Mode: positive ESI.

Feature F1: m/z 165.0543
147.0439;1000 = C9H7O2+ (H2O lost) | 91.0541;993 = C7H7+ (C2H2O3 lost) | 119.0490;729 = C8H7O+ (CH2O2 lost) | 56.9423;208 | 65.0385;184 = C5H5+ | 104.9632;162 | 86.9926;131 | 105.0032;123 | 119.0189;122 | 72.9370;81
Call: Composition C9H9O3+; not identified further. (p = 1.00). Elutes at 283 s. Energy setting: 60.

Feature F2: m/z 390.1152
228.0629;1000 = C11H11NNaO3+ | 390.1158;646 = C17H21NNaO8+ precursor | 185.0418;103 = C6H10NaO5+ | 105.0334;69 = C7H5O+ | 182.0576;63 = C10H9NNaO+ | 210.0527;54 = C11H9NNaO2+ | 203.0523;41 = C6H12NaO6+ | 173.0423;38 | 228.0393;30 | 229.0664;25
Call: Ion C17H21NNaO8+, likely [M+Na]+ of C17H21NO8; structure open. Likely class: Indoles and derivatives. (p = 0.97). Elutes at 285 s. Energy setting: 60.
Structure candidates for C17H21NO8 [M+Na]+, most likely first: O=C(O)C(Cc1c[nH]c2ccccc12)OC1OC(CO)C(O)C(O)C1O (in silico): 0.17 | none of these: 0.83

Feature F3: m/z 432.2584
95.0854;1000 = C7H11+ | 207.1377;487 = C13H19O2+ | 67.0541;339 = C5H7+ | 149.0957;325 = C10H13O+ | 153.0181;317 = C7H5O4+ | 123.0802;244 = C8H11O+ | 189.1274;176 = C13H17O+ | 124.0393;171 | 119.0853;168 = C9H11+ | 113.0597;145 = C6H9O2+
Call: Ion C21H38NO8+, likely [M+NH4]+ of C21H34O8; structure open. (p = 0.94). Elutes at 281 s. Energy setting: 60.

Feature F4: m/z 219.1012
174.0673;1000 = C11H10O2+• | 189.0909;877 = C12H13O2+ (CH2O lost) | 129.0697;823 = C10H9+ (C3H6O3 lost) | 219.1014;807 = C13H15O3+ precursor | 141.0696;678 = C11H9+ (C2H6O3 lost) | 115.0541;619 = C9H7+ | 128.0620;591 = C10H8+• | 131.0490;460 = C9H7O+ (C4H8O2 lost) | 172.9519;457 | 91.0542;448 = C7H7+
Call: Composition C13H15O3+; not identified further. (p = 1.00). Elutes at 272 s. Energy setting: 60.

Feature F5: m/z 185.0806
153.0544;1000 = C8H9O3+ (CH4O lost) | 125.0596;944 = C7H9O2+ (C2H4O2 lost) | 110.0361;618 = C6H6O2+• | 95.0126;500 = C5H3O2+ (C4H10O2 lost) | 154.0622;439 = C8H10O3+• | 139.0388;395 = C7H7O3+ (C2H6O lost) | 185.0806;388 = C9H13O4+ precursor | 111.0439;287 = C6H7O2+ (C3H6O2 lost) | 127.0388;169 = C6H7O3+ (C3H6O lost) | 68.9970;107 = C3HO2+
Call: Ion C9H13O4+, likely [M+H]+ of C9H12O4; structure open. Likely class: Phenols. (p = 0.98). Elutes at 291 s. Energy setting: 60.
Structure candidates for C9H12O4 [M+H]+, most likely first: 3,4,5-Trimethoxyphenol, COc1cc(O)cc(OC)c1OC: 0.20 | 2,4,5-trimethoxyphenol, COc1cc(OC)c(OC)cc1O: 0.06 | 2,3,5-trimethoxyphenol, COc1cc(O)c(OC)c(OC)c1: 0.06 | none of these: 0.68

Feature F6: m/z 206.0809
130.0650;1000 = C9H8N+ indolylmethyl (quinolinium) | 118.0650;861 = C8H8N+ from *c1c[nH]c2ccccc12 | 160.0756;295 = C10H10NO+ (CH2O2 lost) | 146.0599;292 = C9H8NO+ (C2H4O2 lost) | 188.0704;267 = C11H10NO2+ (H2O lost) | 170.0599;231 = C11H8NO+ (2 H2O lost) | 115.0541;221 = C9H7+ (C2H5NO3 lost) | 117.0572;198 = C8H7N+• | 132.0807;194 = C9H10N+ from *Cc1c[nH]c2ccccc12 | 188.0342;170
Call: Neutral formula C11H11NO3 ([M+H]+); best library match Indolelactic acid, SMILES O=C(O)C(O)Cc1c[nH]c2ccccc12. Compound class: Indoles and derivatives. Elutes at 285 s. Energy setting: 60.

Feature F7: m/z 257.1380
137.0596;1000 = C8H9O2+ | 105.0697;450 = C8H9+ | 133.0646;369 = C9H9O+ | 122.0360;190 = C7H6O2+• | 94.0411;166 = C6H6O+• | 79.0541;165 = C6H7+ | 165.0907;157 = C10H13O2+ (C3H8O3 lost) | 103.0540;110 = C8H7+ | 105.0446;62 | 95.0489;60 = C6H7O+
Call: Ion C13H21O5+, likely [M+H]+ of C13H20O5; structure open. (p = 1.00). Elutes at 277 s. Energy setting: 60.
Structure candidates for C13H20O5 [M+H]+, most likely first: 2-[4-(3-Hydroxypropyl)-2-methoxyphenoxy]-1,3-propanediol, COc1cc(CCCO)ccc1OC(CO)CO: 0.50 | none of these: 0.50

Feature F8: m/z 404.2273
147.1168;1000 = C11H15+ | 207.1377;990 = C13H19O2+ | 85.0283;981 = C4H5O2+ | 105.0698;860 = C8H9+ | 123.1167;839 = C9H15+ | 119.0855;741 = C9H11+ | 189.1269;696 = C13H17O+ | 91.0542;667 = C7H7+ | 105.0335;415 = C7H5O+ | 79.0541;396 = C6H7+
Call: Ion C19H34NO8+, likely [M+NH4]+ of C19H30O8; structure open. (p = 0.98). Elutes at 285 s. Energy setting: 60.

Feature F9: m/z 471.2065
145.0858;1000 = C7H13O3+ | 71.0490;525 = C4H7O+ | 127.0752;183 = C7H11O2+ | 131.0701;117 = C6H11O3+ | 85.0647;108 = C5H9O+ | 101.0595;74 = C5H9O2+ | 113.0596;71 = C6H9O2+ | 69.0334;59 = C4H5O+ | 97.0282;58 = C5H5O2+ | 83.0490;58 = C5H7O+
Call: Ion C19H35O13+, likely [M+H]+ of C19H34O13; structure open. (p = 0.89). Elutes at 287 s. Energy setting: 60.

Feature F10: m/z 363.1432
162.0674;1000 = C10H10O2+• | 147.0440;947 = C9H7O2+ | 91.0541;761 = C7H7+ | 131.0492;425 = C9H7O+ | 102.0462;421 = C8H6+• | 103.0541;419 = C8H7+ | 119.0491;391 = C8H7O+ | 130.0414;327 = C9H6O+• | 137.0598;320 = C8H9O2+ | 313.1068;280 = C18H17O5+ (CH6O2 lost)
Call: Ion C19H23O7+, likely [M+H]+ of C19H22O7; structure open. (p = 0.90). Elutes at 282 s. Energy setting: 60.

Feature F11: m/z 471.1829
471.1834;1000 = C20H32NaO11+ precursor | 234.0861;172 = C11H15NaO4+• | 441.1727;84 = C19H30NaO10+ (CH2O lost) | 259.0785;78 = C9H16NaO7+ | 98.9753;49 | 185.0419;37 = C6H10NaO5+ | 440.1646;34 = C19H29NaO10+• | 235.0933;27 = C11H16NaO4+ | 277.1046;25 = C13H18NaO5+ | 203.0525;25 = C6H12NaO6+
Call: Ion C20H32NaO11+, likely [M+Na]+ of C20H32O11; structure open. Likely class: Benzene and substituted derivatives. (p = 0.98). Elutes at 282 s. Energy setting: 60.
Structure candidates for C20H32O11 [M+Na]+, most likely first: COc1cc(CCCO)cc(OC)c1OC(CO)COC1OC(CO)C(O)C(O)C1O (in silico): 0.19 | COc1cc(OC(CO)COC2OC(CO)C(O)C(O)C2O)c(OC)cc1CCCO: 0.13 | none of these: 0.68

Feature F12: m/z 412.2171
85.0283;1000 = C4H5O2+ | 71.0491;863 = C4H7O+ | 129.0545;262 = C6H9O3+ | 57.0335;134 = C3H5O+ | 83.0491;87 = C5H7O+ | 147.0649;62 = C6H11O4+ | 75.0439;45 = C3H7O2+ | 69.0334;42 = C4H5O+ | 97.0283;40 | 73.0283;32
Call: Ion C17H34NO10+, likely [M+NH4]+ of C17H30O10; structure open. (p = 0.98). Elutes at 288 s. Energy setting: 60.
Structure candidates for C17H30O10 [M+NH4]+, most likely first: C=C(C)CCOC1OC(COC2OC(C)C(O)C(O)C2O)C(O)C(O)C1O (in silico): 0.11 | C=CC(C)(C)OC1OC(COC2OC(C)C(O)C(O)C2O)C(O)C(O)C1O: 0.06 | C=C(C)CCOC1OC(CO)C(O)C(O)C1OC1OC(C)C(O)C(O)C1O (in silico): 0.04 | none of these: 0.79

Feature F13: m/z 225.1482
85.0283;1000 = C4H5O2+ | 123.1167;523 = C9H15+ | 81.0698;252 = C6H9+ | 207.1379;91 = C13H19O2+ (H2O lost) | 79.0542;90 = C6H7+ | 109.1011;81 = C8H13+ | 67.0542;76 = C5H7+ | 121.1010;66 = C9H13+ | 149.0960;63 = C10H13O+ (C3H8O2 lost) | 95.0854;61 = C7H11+
Call: Composition C13H21O3+; not identified further. (p = 1.00). Elutes at 284 s. Energy setting: 60.

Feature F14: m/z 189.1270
189.1272;1000 = C13H17O+ precursor | 156.0932;864 = C12H12+• | 171.1166;659 = C13H15+ (H2O lost) | 141.0697;626 = C11H9+ (C2H8O lost) | 91.0541;243 = C7H7+ (C6H10O lost) | 105.0698;229 = C8H9+ (C5H8O lost) | 119.0854;218 = C9H11+ (C4H6O lost) | 159.0803;178 = C11H11O+ (C2H6 lost) | 145.1011;172 = C11H13+ (C2H4O lost) | 159.1166;151 = C12H15+ (CH2O lost)
Call: Composition C13H17O+; not identified further. (p = 1.00). Elutes at 281 s. Energy setting: 60.

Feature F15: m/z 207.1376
95.0854;1000 = C7H11+ | 67.0541;562 = C5H7+ | 149.0960;330 = C10H13O+ (C3H6O lost) | 123.0803;292 = C8H11O+ (C5H8O lost) | 91.0541;248 = C7H7+ | 105.0698;211 = C8H9+ | 93.0698;195 = C7H9+ | 119.0855;191 = C9H11+ (C4H8O2 lost) | 107.0854;141 = C8H11+ | 79.0541;139 = C6H7+
Call: Composition C13H19O2+; not identified further. (p = 1.00). Elutes at 279 s. Energy setting: 60.

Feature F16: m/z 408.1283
124.0392;1000 = C6H6NO2+ | 106.0286;607 = C6H4NO+ | 78.0338;414 = C5H4N+ | 96.0442;189 = C5H6NO+ | 81.0333;167 = C5H5O+ | 80.0494;161 = C5H6N+ | 109.0283;135 = C6H5O2+ | 162.0217;103 | 250.0706;89 = C12H12NO5+ | 85.0283;86 = C4H5O2+
Call: Ion C19H22NO9+, likely [M+H]+ of C19H21NO9; structure open. Likely class: Organooxygen compounds. (p = 0.94). Elutes at 274 s. Energy setting: 60.
Structure candidates for C19H21NO9 [M+H]+, most likely first: COc1cc(O)ccc1OC1OC(COC(=O)c2cccnc2)C(O)C(O)C1O (in silico): 0.10 | COc1cc(OC2OC(COC(=O)c3cccnc3)C(O)C(O)C2O)ccc1O (in silico): 0.04 | none of these: 0.86

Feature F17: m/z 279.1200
279.1202;1000 = C13H20NaO5+ precursor | 204.0756;43 = C10H13NaO3+• | 149.0236;23 = C8H5O3+ | 189.0529;5 = C9H10NaO3+ (C4H10O2 lost)
Call: Ion C13H20NaO5+, likely [M+Na]+ of C13H20O5; structure open. Another ion of the same compound would help confirm this. (p = 0.93). Elutes at 277 s. Energy setting: 60.

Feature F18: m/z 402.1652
70.0651;1000 = C4H8N+ | 402.1656;297 = C20H24N3O6+ precursor | 250.1184;272 = C12H16N3O3+ | 191.0701;235 = C11H11O3+ | 112.0868;210 = C5H10N3+ | 83.0602;164 = C4H7N2+ | 151.0389;162 = C8H7O3+ | 123.0440;137 = C7H7O2+ | 91.0541;93 = C7H7+ | 95.0490;87 = C6H7O+
Call: Formula only (level 4): C20H23N3O6, [M+H]+. Elutes at 282 s. Energy setting: 60.

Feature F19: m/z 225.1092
95.0854;1000 = C7H11+ | 67.0541;509 = C5H7+ | 123.0803;228 = C8H11O+ | 225.1095;135 = C10H18NaO4+ precursor | 119.0854;132 = C9H11+ | 91.0541;131 = C7H7+ | 149.0960;130 = C10H13O+ (H5NaO3 lost) | 93.0698;129 = C7H9+ | 105.0698;87 = C8H9+ | 79.0541;83 = C6H7+
Call: Ion C10H18NaO4+, likely [M+Na]+ of C10H18O4; structure open. (p = 0.94). Elutes at 281 s. Energy setting: 60.

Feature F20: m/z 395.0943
395.0947;1000 = C16H20NaO10+ precursor | 219.0627;363 = C10H12NaO4+ | 261.0732;69 = C12H14NaO5+ | 85.0283;51 = C4H5O2+ | 199.0213;32 = C6H8NaO6+ | 163.0004;29 = C6H4NaO4+ | 71.0492;19 = C4H7O+ | 219.0410;17 | 105.0335;16 = C7H5O+ | 349.0879;14
Call: Ion C16H20NaO10+, likely [M+Na]+ of C16H20O10; structure open. Likely class: Organooxygen compounds. (p = 0.99). Elutes at 287 s. Energy setting: 60.
Structure candidates for C16H20O10 [M+Na]+, most likely first: O=C(OCC(O)COC1OC(C(=O)O)C(O)C(O)C1O)c1ccccc1: 0.33 | none of these: 0.67

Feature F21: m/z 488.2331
145.0859;1000 = C7H13O3+ | 71.0491;433 = C4H7O+ | 127.0753;136 = C7H11O2+ | 131.0702;85 = C6H11O3+ | 85.0647;78 = C5H9O+ | 113.0594;52 = C6H9O2+ | 101.0596;48 = C5H9O2+ | 69.0334;47 = C4H5O+ | 85.0283;45 = C4H5O2+ | 97.0284;44 = C5H5O2+
Call: Ion C19H38NO13+, likely [M+NH4]+ of C19H34O13; structure open. (p = 0.95). Elutes at 288 s. Energy setting: 60.

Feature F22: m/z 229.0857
107.0490;1000 = C7H7O+ | 91.0541;496 = C7H7+ | 135.0439;423 = C8H7O2+ (C6H6O lost) | 229.0858;384 = C14H13O3+ precursor | 165.0698;328 = C13H9+ (CH2O2 + H2O lost) | 119.0490;215 = C8H7O+ | 95.0490;139 = C6H7O+ | 120.0569;138 = C8H8O+• | 105.0446;113 | 79.0541;104 = C6H7+
Call: Ion C14H13O3+, likely [M+H]+ of C14H12O3; structure open. Likely class: Stilbenes. (p = 0.99). Elutes at 294 s. Energy setting: 60.
Structure candidates for C14H12O3 [M+H]+, most likely first: Resveratrol, Oc1ccc(C=Cc2cc(O)cc(O)c2)cc1: 0.29 | 3-[(E)-2-(3-hydroxyphenyl)ethenyl]benzene-1,2-diol, Oc1cccc(C=Cc2cccc(O)c2O)c1: 0.08 | 4-[(E)-2-(4-hydroxyphenyl)ethenyl]benzene-1,2-diol, Oc1ccc(C=Cc2ccc(O)c(O)c2)cc1: 0.07 | none of these: 0.56

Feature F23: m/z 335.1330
145.0859;1000 = C7H13O3+ | 71.0490;892 = C4H7O+ | 127.0753;408 = C7H11O2+ | 85.0647;258 = C5H9O+ | 69.0334;219 = C4H5O+ | 85.0283;168 = C4H5O2+ | 97.0284;146 = C5H5O2+ | 131.0703;142 = C6H11O3+ | 113.0596;141 = C6H9O2+ | 81.0332;138 = C5H5O+
Call: Composition C14H23O9+; not identified further. (p = 0.94). Elutes at 272 s. Energy setting: 60.

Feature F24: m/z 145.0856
71.0490;1000 = C4H7O+ (C3H6O2 lost) | 99.0440;715 = C5H7O2+ (C2H6O lost) | 85.0284;539 = C4H5O2+ (C3H8O lost) | 69.0334;517 = C4H5O+ (C3H8O2 lost) | 127.0389;219 | 97.0282;211 = C5H5O2+ (C2H8O lost) | 81.0334;210 = C5H5O+ (C2H8O2 lost) | 85.0649;184 = C5H9O+ (C2H4O2 lost) | 55.0181;168 = C3H3O+ (C4H10O2 lost) | 57.0337;142 = C3H5O+ (C4H8O2 lost)
Call: Composition C7H13O3+; not identified further. (p = 1.00). Elutes at 273 s. Energy setting: 60.

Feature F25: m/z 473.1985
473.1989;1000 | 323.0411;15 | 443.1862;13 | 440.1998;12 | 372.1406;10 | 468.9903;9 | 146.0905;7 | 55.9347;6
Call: Not annotated. Elutes at 295 s. Energy setting: 60.

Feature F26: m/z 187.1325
81.0698;1000 = C6H9+ | 79.0541;317 = C6H7+ | 69.0698;236 = C5H9+ | 109.1011;206 = C8H13+ (C2H6O3 lost) | 71.0491;192 = C4H7O+ | 123.1168;163 = C9H15+ (CH2O2 + H2O lost) | 67.0542;141 = C5H7+ | 83.0490;94 = C5H7O+ | 151.1116;89 = C10H15O+ (2 H2O lost) | 107.0853;89 = C8H11+ (C2H8O3 lost)
Call: Composition C10H19O3+; not identified further. (p = 1.00). Elutes at 276 s. Energy setting: 60.

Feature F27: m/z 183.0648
95.0490;1000 = C6H7O+ (C3H4O3 lost) | 123.0439;541 = C7H7O2+ (C2H4O2 lost) | 105.0446;416 | 140.0466;251 = C7H8O3+• | 65.0385;180 = C5H5+ | 155.0701;150 = C8H11O3+ (CO lost) | 77.0384;140 = C6H5+ phenyl | 125.0232;136 = C6H5O3+ (C3H6O lost) | 67.0541;125 = C5H7+ | 97.0283;72
Call: Level 2: Syringaldehyde | C9H10O4 | [M+H]+ | COc1cc(C=O)cc(OC)c1O No standard was run, so an isomer is possible. Class: Phenols. Elutes at 280 s. Energy setting: 60.

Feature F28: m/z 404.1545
91.0541;1000 = C7H7+ | 193.0860;267 = C11H13O3+ | 137.0594;47 = C8H9O2+ | 85.0282;41 = C4H5O2+ | 141.0180;38 | 95.0127;28 | 57.0336;28 | 92.0575;26 | 65.0387;19 | 189.1274;18
Call: Ion C17H26NO10+, likely [M+NH4]+ of C17H22O10; structure open. Likely class: Organooxygen compounds. (p = 1.00). Elutes at 294 s. Energy setting: 60.

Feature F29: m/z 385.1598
206.0812;1000 = C11H12NO3+ | 118.0650;902 = C8H8N+ | 130.0650;640 = C9H8N+ | 188.0704;401 = C11H10NO2+ | 160.0756;368 = C10H10NO+ | 146.0600;291 = C9H8NO+ | 170.0600;190 = C11H8NO+ | 85.0283;167 = C4H5O2+ | 144.0808;159 = C10H10N+ | 115.0541;153 = C9H7+
Call: Ion C17H25N2O8+, likely [M+NH4]+ of C17H21NO8; structure open. Likely class: Indoles and derivatives. (p = 0.95). Elutes at 286 s. Energy setting: 60.
Structure candidates for C17H21NO8 [M+NH4]+, most likely first: O=C(O)C(Cc1c[nH]c2ccccc12)OC1OC(CO)C(O)C(O)C1O (in silico): 0.12 | none of these: 0.88

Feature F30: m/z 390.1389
105.0334;1000 = C7H5O+ | 179.0701;180 = C10H11O3+ | 105.0440;172 | 95.0490;159 = C6H7O+ | 77.0384;53 = C6H5+ | 197.0807;50 = C10H13O4+ | 95.0126;50 = C5H3O2+ | 85.0283;48 = C4H5O2+ | 141.0181;45 = C6H5O4+ | 79.0541;33
Call: Ion C16H24NO10+, likely [M+NH4]+ of C16H20O10; structure open. Likely class: Organooxygen compounds. (p = 0.95). Elutes at 288 s. Energy setting: 60.
Structure candidates for C16H20O10 [M+NH4]+, most likely first: O=C(OCC(O)COC1OC(C(=O)O)C(O)C(O)C1O)c1ccccc1: 0.30 | O=C(OCC(CO)OC1OC(C(=O)O)C(O)C(O)C1O)c1ccccc1 (in silico): 0.09 | none of these: 0.61

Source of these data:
Mass spectrometer: Thermo Q Exactive Orbitrap
This injection: run type: pooled QC; method: positive mode; chromatography: Reversed phase; ACQUITY UPLC BEH C18 (100 x 2.1mm,1.7um); material: Plant
Project: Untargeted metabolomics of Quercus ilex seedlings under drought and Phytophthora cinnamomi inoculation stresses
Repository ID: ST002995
